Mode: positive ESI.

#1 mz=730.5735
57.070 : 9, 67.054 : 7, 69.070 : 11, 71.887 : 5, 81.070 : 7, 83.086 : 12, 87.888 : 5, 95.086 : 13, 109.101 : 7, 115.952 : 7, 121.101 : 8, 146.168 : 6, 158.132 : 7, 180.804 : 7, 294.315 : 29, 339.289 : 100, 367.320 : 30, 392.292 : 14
Composition C41H81NO7P+; not identified further. Elutes at 521 s.
Fragment ions: 57.070 C4H9+ | 67.054 C5H7+ | 69.070 C5H9+ | 81.070 C6H9+ | 83.086 C6H11+ | 95.086 C7H11+ | 109.101 C8H13+ | 121.101 C9H13+ | 294.315 C20H40N+ | 339.289 C21H39O3+ | 367.320 C23H43O3+ | 392.292 C20H43NO4P+

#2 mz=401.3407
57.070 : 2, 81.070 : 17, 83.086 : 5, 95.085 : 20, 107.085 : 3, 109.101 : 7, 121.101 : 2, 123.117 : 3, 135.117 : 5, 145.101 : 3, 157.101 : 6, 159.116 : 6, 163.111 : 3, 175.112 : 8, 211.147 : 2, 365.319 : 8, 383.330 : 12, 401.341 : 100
Composition C27H45O2+; not identified further. Likely class: Steroids and steroid derivatives. Elutes at 525 s.
Fragment ions: 57.070 C4H9+ | 81.070 C6H9+ | 83.086 C6H11+ | 95.085 C7H11+ | 107.085 C8H11+ | 109.101 C8H13+ | 121.101 C9H13+ | 123.117 C9H15+ | 135.117 C10H15+ | 145.101 C11H13+ | 157.101 C12H13+ | 159.116 C12H15+ | 163.111 C11H15O+ | 175.112 C12H15O+ | 211.147 C16H19+ (C11H26O2 lost) | 365.319 C27H41+ (2 H2O lost) | 383.330 C27H43O+ (H2O lost) | 401.341 C27H45O2+ (precursor)

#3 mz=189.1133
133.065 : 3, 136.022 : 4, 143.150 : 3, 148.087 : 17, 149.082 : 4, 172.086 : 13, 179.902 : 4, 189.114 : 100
Composition C10H13N4+; not identified further. Elutes at 531 s.
Fragment ions: 148.087 C8H10N3+ (C2H3N lost) | 149.082 C7H9N4+ (C3H4 lost) | 172.086 C10H10N3+ (NH3 lost) | 189.114 C10H13N4+ (precursor)

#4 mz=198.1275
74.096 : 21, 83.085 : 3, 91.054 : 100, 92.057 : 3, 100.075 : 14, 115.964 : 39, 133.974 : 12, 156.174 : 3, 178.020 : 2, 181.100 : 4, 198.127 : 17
Composition C14H16N+; not identified further. Elutes at 533 s.
Fragment ions: 91.054 C7H7+ (C7H9N lost) | 181.100 C14H13+ (NH3 lost) | 198.127 C14H16N+ (precursor)

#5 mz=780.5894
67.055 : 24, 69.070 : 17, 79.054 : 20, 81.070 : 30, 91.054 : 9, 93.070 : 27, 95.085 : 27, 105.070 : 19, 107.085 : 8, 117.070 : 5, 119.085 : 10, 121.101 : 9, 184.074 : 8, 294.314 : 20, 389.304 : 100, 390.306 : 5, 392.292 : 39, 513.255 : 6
Composition C45H83NO7P+; not identified further. Likely class: Glycerophospholipids. Elutes at 537 s.
Fragment ions: 67.055 C5H7+ | 69.070 C5H9+ | 79.054 C6H7+ | 81.070 C6H9+ | 91.054 C7H7+ | 93.070 C7H9+ | 95.085 C7H11+ | 105.070 C8H9+ | 107.085 C8H11+ | 117.070 C9H9+ | 119.085 C9H11+ | 121.101 C9H13+ | 184.074 C5H15NO4P+ | 389.304 C25H41O3+ | 392.292 C20H43NO4P+

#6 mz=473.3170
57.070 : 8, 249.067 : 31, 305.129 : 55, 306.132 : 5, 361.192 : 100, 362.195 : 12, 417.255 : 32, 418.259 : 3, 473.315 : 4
C29H46O3P+; most likely C29H45O3P as [M+H]+. No structure assigned. Likely class: Benzene and substituted derivatives. Elutes at 543 s.
Fragment ions: 57.070 C4H9+ | 249.067 C13H14O3P+ | 305.129 C17H22O3P+ (C12H24 lost) | 361.192 C21H30O3P+ (C8H16 lost) | 417.255 C25H38O3P+ (C4H8 lost) | 473.315 C29H46O3P+ (precursor)
Structure candidates for C29H45O3P [M+H]+, most likely first: CC(C)(C)c1ccc(OP(C)(=O)Oc2ccc(C(C)(C)C)cc2C(C)(C)C)c(C(C)(C)C)c1 25% | bis(2,4-ditert-butylphenyl) methyl phosphite, COP(Oc1ccc(C(C)(C)C)cc1C(C)(C)C)Oc1ccc(C(C)(C)C)cc1C(C)(C)C 14% | Cc1cc(C(C)(C)C)c(OP(O)Oc2ccc(C(C)(C)C)cc2C(C)(C)C)c(C(C)(C)C)c1 11% | other 50%

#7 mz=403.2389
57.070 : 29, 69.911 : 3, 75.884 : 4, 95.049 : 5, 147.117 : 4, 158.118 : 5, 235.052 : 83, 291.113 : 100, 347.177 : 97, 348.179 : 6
C24H36O3P+; most likely C24H35O3P as [M+H]+. No structure assigned. Elutes at 548 s.
Fragment ions: 57.070 C4H9+ | 147.117 C11H15+ | 235.052 C12H12O3P+ (C12H24 lost) | 291.113 C16H20O3P+ (C8H16 lost) | 347.177 C20H28O3P+ (C4H8 lost)
Structure candidates for C24H35O3P [M+H]+, most likely first: CC(C)(C)c1ccc(OP(O)Oc2ccc(C(C)(C)C)cc2C(C)(C)C)cc1 12% | CC(C)(C)c1ccc(OP(O)Oc2ccccc2C(C)(C)C)c(C(C)(C)C)c1 9% | CCCCOP(Oc1ccc(C(C)(C)C)cc1)Oc1ccc(C(C)(C)C)cc1 (in silico) 4% | other 75%

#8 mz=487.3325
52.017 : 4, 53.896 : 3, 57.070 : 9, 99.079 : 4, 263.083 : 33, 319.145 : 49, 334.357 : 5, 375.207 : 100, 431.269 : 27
C30H48O3P+; most likely C30H47O3P as [M+H]+. No structure assigned. Elutes at 555 s.
Fragment ions: 57.070 C4H9+ | 263.083 C14H16O3P+ | 319.145 C18H24O3P+ (C12H24 lost) | 375.207 C22H32O3P+ (C8H16 lost)
Structure candidates for C30H47O3P [M+H]+, most likely first: CCP(=O)(Oc1ccc(C(C)(C)C)cc1C(C)(C)C)Oc1ccc(C(C)(C)C)cc1C(C)(C)C (in silico) 8% | bis(2,4-ditert-butyl-6-methylphenyl) hydrogen phosphite, Cc1cc(C(C)(C)C)cc(C(C)(C)C)c1OP(O)Oc1c(C)cc(C(C)(C)C)cc1C(C)(C)C 6% | bis(2,4-ditert-butylphenyl) ethyl phosphite, CCOP(Oc1ccc(C(C)(C)C)cc1C(C)(C)C)Oc1ccc(C(C)(C)C)cc1C(C)(C)C 4% | bis(2,6-ditert-butyl-4-methylphenyl) hydrogen phosphite, Cc1cc(C(C)(C)C)c(OP(O)Oc2c(C(C)(C)C)cc(C)cc2C(C)(C)C)c(C(C)(C)C)c1 4% | other 78%

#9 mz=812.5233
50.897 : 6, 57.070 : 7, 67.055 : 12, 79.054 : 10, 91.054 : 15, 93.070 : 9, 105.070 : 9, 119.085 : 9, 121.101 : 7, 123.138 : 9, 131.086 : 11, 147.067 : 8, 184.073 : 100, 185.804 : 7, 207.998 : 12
Precursor ion composition C47H75NO8P+; no structure assigned. Elutes at 558 s.
Fragment ions: 57.070 C4H9+ | 67.055 C5H7+ | 79.054 C6H7+ | 91.054 C7H7+ | 93.070 C7H9+ | 105.070 C8H9+ | 119.085 C9H11+ | 121.101 C9H13+ | 131.086 C10H11+ | 184.073 C5H15NO4P+

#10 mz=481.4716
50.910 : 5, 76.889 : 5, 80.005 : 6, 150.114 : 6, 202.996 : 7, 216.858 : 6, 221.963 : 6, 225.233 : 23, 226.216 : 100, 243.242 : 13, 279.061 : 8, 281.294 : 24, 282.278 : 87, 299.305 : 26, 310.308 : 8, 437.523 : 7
C30H61N2O2+; most likely C30H60N2O2 as [M+H]+. No structure assigned. Elutes at 582 s.
Fragment ions: 225.233 C14H29N2+ | 226.216 C14H28NO+ | 243.242 C14H31N2O+ | 281.294 C18H37N2+ | 282.278 C18H36NO+ (C12H25NO lost) | 299.305 C18H39N2O+ (C12H22O lost)
Structure candidates for C30H60N2O2 [M+H]+, most likely first: CCCCCCCCCCCCCCCC(=O)NCCNC(=O)CCCCCCCCCCC (in silico) 18% | other 82%

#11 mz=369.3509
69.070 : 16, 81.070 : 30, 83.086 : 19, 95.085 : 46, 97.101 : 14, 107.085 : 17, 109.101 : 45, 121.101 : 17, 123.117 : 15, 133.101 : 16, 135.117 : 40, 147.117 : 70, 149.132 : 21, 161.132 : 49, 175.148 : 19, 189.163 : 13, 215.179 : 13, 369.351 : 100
Composition C27H45+; not identified further. Elutes at 606 s.
Fragment ions: 69.070 C5H9+ | 81.070 C6H9+ | 83.086 C6H11+ | 95.085 C7H11+ | 97.101 C7H13+ | 107.085 C8H11+ | 109.101 C8H13+ | 121.101 C9H13+ | 123.117 C9H15+ | 133.101 C10H13+ | 135.117 C10H15+ | 147.117 C11H15+ | 149.132 C11H17+ | 161.132 C12H17+ | 175.148 C13H19+ (C14H26 lost) | 189.163 C14H21+ (C13H24 lost) | 215.179 C16H23+ (C11H22 lost) | 369.351 C27H45+ (precursor)

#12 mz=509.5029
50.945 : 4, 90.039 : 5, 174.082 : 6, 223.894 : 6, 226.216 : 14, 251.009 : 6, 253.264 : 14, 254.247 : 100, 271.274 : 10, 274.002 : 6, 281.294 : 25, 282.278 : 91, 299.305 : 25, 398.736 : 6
C32H65N2O2+; most likely C32H64N2O2 as [M+H]+. No structure assigned. Elutes at 618 s.
Fragment ions: 226.216 C14H28NO+ | 253.264 C16H33N2+ | 254.247 C16H32NO+ | 271.274 C16H35N2O+ | 281.294 C18H37N2+ | 282.278 C18H36NO+ | 299.305 C18H39N2O+
Structure candidates for C32H64N2O2 [M+H]+, most likely first: N-[2-(tetradecanoylamino)ethyl]hexadecanamide, CCCCCCCCCCCCCCCC(=O)NCCNC(=O)CCCCCCCCCCCCC 50% | other 50%

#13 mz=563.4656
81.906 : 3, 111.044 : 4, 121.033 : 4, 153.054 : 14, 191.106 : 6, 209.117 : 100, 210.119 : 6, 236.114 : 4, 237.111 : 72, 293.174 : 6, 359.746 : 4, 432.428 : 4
C35H63O5+; most likely C35H62O5 as [M+H]+. No structure assigned. Elutes at 619 s.
Fragment ions: 153.054 C8H9O3+ | 191.106 C12H15O2+ | 209.117 C12H17O3+ | 237.111 C13H17O4+ | 293.174 C17H25O4+

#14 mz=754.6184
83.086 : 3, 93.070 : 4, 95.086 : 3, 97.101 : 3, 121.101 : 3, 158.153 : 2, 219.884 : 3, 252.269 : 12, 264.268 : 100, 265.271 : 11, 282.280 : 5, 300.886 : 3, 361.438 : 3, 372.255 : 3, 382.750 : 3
Lipid: HexCer 18:1;O2/20:1 (C44H83NO8, [M+H]+). Elutes at 630 s.
Fragment ions: 252.269 C17H34N+ | 264.268 C18H34N+ | 282.280 C18H36NO+

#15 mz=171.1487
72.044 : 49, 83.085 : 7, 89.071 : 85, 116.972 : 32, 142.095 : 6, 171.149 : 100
C9H19N2O+; most likely C9H18N2O as [M+H]+. No structure assigned. Elutes at 673 s.
Fragment ions: 72.044 C3H6NO+ (C6H13N lost) | 83.085 C6H11+ (C3H8N2O lost) | 89.071 C3H9N2O+ (C6H10 lost) | 171.149 C9H19N2O+ (precursor)
Structure candidates for C9H18N2O [M+H]+, most likely first: 3-Cyclohexyl-1,1-dimethylurea, CN(C)C(=O)NC1CCCCC1 24% | other 76%

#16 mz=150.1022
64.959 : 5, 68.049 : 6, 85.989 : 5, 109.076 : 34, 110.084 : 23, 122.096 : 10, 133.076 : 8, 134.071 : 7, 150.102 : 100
Composition C8H12N3+; not identified further. Elutes at 685 s.
Fragment ions: 68.049 C4H6N+ (C4H6N2 lost) | 109.076 C6H9N2+ (C2H3N lost) | 133.076 C8H9N2+ (NH3 lost) | 134.071 C7H8N3+ (CH4 lost) | 150.102 C8H12N3+ (precursor)

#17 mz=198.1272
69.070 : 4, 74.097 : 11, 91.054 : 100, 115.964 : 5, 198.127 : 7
Composition C14H16N+; not identified further. Elutes at 690 s.
Fragment ions: 69.070 C5H9+ (C9H7N lost) | 91.054 C7H7+ (C7H9N lost) | 198.127 C14H16N+ (precursor)

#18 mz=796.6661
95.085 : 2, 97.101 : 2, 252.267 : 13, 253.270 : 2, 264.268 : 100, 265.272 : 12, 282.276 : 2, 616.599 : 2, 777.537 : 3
[M+H]+ of HexCer 18:1;O2/23:1, C47H89NO8 (rule-based lipid annotation). Elutes at 700 s.
Fragment ions: 252.267 C17H34N+ | 264.268 C18H34N+

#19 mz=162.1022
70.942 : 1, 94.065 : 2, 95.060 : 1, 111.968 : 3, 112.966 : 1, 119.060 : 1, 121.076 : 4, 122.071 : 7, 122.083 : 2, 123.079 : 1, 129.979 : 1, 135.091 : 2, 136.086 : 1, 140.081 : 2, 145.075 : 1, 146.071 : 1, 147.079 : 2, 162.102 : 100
Composition C9H12N3+; not identified further. Elutes at 705 s.
Fragment ions: 94.065 C6H8N+ (C3H4N2 lost) | 95.060 C5H7N2+ (C4H5N lost) | 119.060 C7H7N2+ (C2H5N lost) | 121.076 C7H9N2+ (C2H3N lost) | 122.071 C6H8N3+ (C3H4 lost) | 122.083 C7H10N2+• | 135.091 C8H11N2+ (HCN lost) | 136.086 C7H10N3+ (C2H2 lost) | 145.075 C9H9N2+ (NH3 lost) | 146.071 C8H8N3+ (CH4 lost) | 147.079 C8H9N3+• | 162.102 C9H12N3+ (precursor)

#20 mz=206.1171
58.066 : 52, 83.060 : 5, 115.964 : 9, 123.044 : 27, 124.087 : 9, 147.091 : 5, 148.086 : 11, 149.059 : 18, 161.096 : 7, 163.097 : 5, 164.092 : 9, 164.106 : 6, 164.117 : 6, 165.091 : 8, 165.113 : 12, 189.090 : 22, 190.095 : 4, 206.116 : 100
Composition C12H16NO2+; not identified further. Elutes at 706 s.
Fragment ions: 58.066 C3H8N+ (C9H8O2 lost) | 123.044 C7H7O2+ (C5H9N lost) | 149.059 C9H9O2+ (C3H7N lost) | 161.096 C11H13O+ (CH3NO lost) | 164.106 C10H14NO+ (C2H2O lost) | 165.091 C10H13O2+ (C2H3N lost) | 189.090 C12H13O2+ (NH3 lost) | 206.116 C12H16NO2+ (precursor)

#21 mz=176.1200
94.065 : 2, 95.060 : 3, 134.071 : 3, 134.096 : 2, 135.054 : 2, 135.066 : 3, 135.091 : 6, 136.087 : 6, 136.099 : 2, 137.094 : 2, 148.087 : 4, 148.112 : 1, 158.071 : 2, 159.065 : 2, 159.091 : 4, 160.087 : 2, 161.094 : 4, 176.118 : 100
Composition C10H14N3+; not identified further. Elutes at 707 s.
Fragment ions: 94.065 C6H8N+ (C4H6N2 lost) | 95.060 C5H7N2+ (C5H7N lost) | 134.071 C7H8N3+ (C3H6 lost) | 134.096 C9H12N+ (CH2N2 lost) | 135.091 C8H11N2+ (C2H3N lost) | 136.087 C7H10N3+ (C3H4 lost) | 136.099 C8H12N2+• | 137.094 C7H11N3+• | 148.087 C8H10N3+ (C2H4 lost) | 159.091 C10H11N2+ (NH3 lost) | 160.087 C9H10N3+ (CH4 lost) | 161.094 C9H11N3+• | 176.118 C10H14N3+ (precursor)

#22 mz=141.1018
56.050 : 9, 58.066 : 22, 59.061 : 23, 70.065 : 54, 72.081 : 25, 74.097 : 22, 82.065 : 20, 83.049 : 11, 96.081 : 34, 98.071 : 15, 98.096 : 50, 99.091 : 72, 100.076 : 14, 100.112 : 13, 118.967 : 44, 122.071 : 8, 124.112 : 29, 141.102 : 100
Composition C7H13N2O+; not identified further. Elutes at 707 s.
Fragment ions: 56.050 C3H6N+ (C4H7NO lost) | 58.066 C3H8N+ (C4H5NO lost) | 59.061 C2H7N2+ (C5H6O lost) | 70.065 C4H8N+ (C3H5NO lost) | 72.081 C4H10N+ (C3H3NO lost) | 74.097 C4H12N+ (C3HNO lost) | 82.065 C5H8N+ (C2H5NO lost) | 83.049 C5H7O+ (C2H6N2 lost) | 96.081 C6H10N+ (CH3NO lost) | 98.096 C6H12N+ (HNCO lost) | 99.091 C5H11N2+ (C2H2O lost) | 100.076 C5H10NO+ (C2H3N lost) | 141.102 C7H13N2O+ (precursor)

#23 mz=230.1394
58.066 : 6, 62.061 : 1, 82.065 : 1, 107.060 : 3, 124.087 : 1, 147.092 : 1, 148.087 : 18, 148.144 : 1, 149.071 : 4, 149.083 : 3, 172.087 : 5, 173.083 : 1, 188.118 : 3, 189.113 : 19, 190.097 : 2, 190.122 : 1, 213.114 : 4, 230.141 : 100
Composition C12H16N5+; not identified further. Elutes at 707 s.
Fragment ions: 58.066 C3H8N+ (C9H8N4 lost) | 82.065 C5H8N+ (C7H8N4 lost) | 107.060 C6H7N2+ (C6H9N3 lost) | 147.092 C9H11N2+ (C3H5N3 lost) | 148.087 C8H10N3+ (C4H6N2 lost) | 149.083 C7H9N4+ (C5H7N lost) | 172.087 C10H10N3+ (C2H6N2 lost) | 188.118 C11H14N3+ (CH2N2 lost) | 189.113 C10H13N4+ (C2H3N lost) | 230.141 C12H16N5+ (precursor)

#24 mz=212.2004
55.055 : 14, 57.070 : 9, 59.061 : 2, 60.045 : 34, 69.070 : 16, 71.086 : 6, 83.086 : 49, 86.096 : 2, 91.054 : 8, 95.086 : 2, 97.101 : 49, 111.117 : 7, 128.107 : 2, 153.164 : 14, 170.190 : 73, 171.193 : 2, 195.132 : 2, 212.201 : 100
Composition C13H26NO+; not identified further. Elutes at 708 s.
Fragment ions: 55.055 C4H7+ (C9H19NO lost) | 57.070 C4H9+ (C9H17NO lost) | 60.045 C2H6NO+ (C11H20 lost) | 69.070 C5H9+ (C8H17NO lost) | 71.086 C5H11+ (C8H15NO lost) | 83.086 C6H11+ (C7H15NO lost) | 91.054 C7H7+ (C6H19NO lost) | 97.101 C7H13+ (C6H13NO lost) | 111.117 C8H15+ (C5H11NO lost) | 153.164 C11H21+ (C2H5NO lost) | 170.190 C11H24N+ (C2H2O lost) | 212.201 C13H26NO+ (precursor)

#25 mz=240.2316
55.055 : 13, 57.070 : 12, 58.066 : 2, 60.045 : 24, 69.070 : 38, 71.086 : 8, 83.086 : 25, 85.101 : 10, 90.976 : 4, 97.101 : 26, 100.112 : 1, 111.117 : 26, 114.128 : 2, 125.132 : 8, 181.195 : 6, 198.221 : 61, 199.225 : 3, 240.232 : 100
Composition C15H30NO+; not identified further. Elutes at 708 s.
Fragment ions: 55.055 C4H7+ (C11H23NO lost) | 57.070 C4H9+ (C11H21NO lost) | 60.045 C2H6NO+ (C13H24 lost) | 69.070 C5H9+ (C10H21NO lost) | 71.086 C5H11+ (C10H19NO lost) | 83.086 C6H11+ (C9H19NO lost) | 85.101 C6H13+ (C9H17NO lost) | 97.101 C7H13+ (C8H17NO lost) | 111.117 C8H15+ (C7H15NO lost) | 125.132 C9H17+ (C6H13NO lost) | 181.195 C13H25+ (C2H5NO lost) | 198.221 C13H28N+ (C2H2O lost) | 240.232 C15H30NO+ (precursor)

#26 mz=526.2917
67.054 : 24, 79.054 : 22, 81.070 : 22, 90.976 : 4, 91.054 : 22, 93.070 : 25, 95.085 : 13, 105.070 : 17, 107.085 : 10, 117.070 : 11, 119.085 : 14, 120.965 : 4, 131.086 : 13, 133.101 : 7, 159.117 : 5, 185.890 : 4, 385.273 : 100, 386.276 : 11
[M+H]+ of LPE 22:6, C27H44NO7P (rule-based lipid annotation). Double-bond position and branching are not determined. Elutes at 708 s.
Fragment ions: 67.054 C5H7+ | 79.054 C6H7+ | 81.070 C6H9+ | 91.054 C7H7+ | 93.070 C7H9+ | 95.085 C7H11+ | 105.070 C8H9+ | 107.085 C8H11+ | 117.070 C9H9+ | 119.085 C9H11+ | 131.086 C10H11+ | 133.101 C10H13+ | 159.117 C12H15+ | 385.273 C25H37O3+ (C2H8NO4P lost)

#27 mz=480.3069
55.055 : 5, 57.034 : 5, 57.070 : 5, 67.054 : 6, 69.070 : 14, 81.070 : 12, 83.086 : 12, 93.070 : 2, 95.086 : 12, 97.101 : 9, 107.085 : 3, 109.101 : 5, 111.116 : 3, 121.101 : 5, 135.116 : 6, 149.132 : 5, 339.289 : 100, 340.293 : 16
Fragments are those of a lysophosphatidylethanolamine. Mass fits LPE 18:1, C23H46NO7P, as [M+H]+. The chain is known only by its carbons and double bonds. Elutes at 712 s.
Fragment ions: 55.055 C4H7+ | 57.034 C3H5O+ | 57.070 C4H9+ | 67.054 C5H7+ | 69.070 C5H9+ | 81.070 C6H9+ | 83.086 C6H11+ | 95.086 C7H11+ | 97.101 C7H13+ | 109.101 C8H13+ | 121.101 C9H13+ | 135.116 C10H15+ | 149.132 C11H17+ | 339.289 C21H39O3+ (C2H8NO4P lost)

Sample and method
Sample origin: Mus musculus
MS platform: Q Exactive
Preparation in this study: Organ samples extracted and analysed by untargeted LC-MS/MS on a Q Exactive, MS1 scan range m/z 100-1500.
Sample: sex: female
Dataset: ABX 3D Mouse Plates 22-28
Accession: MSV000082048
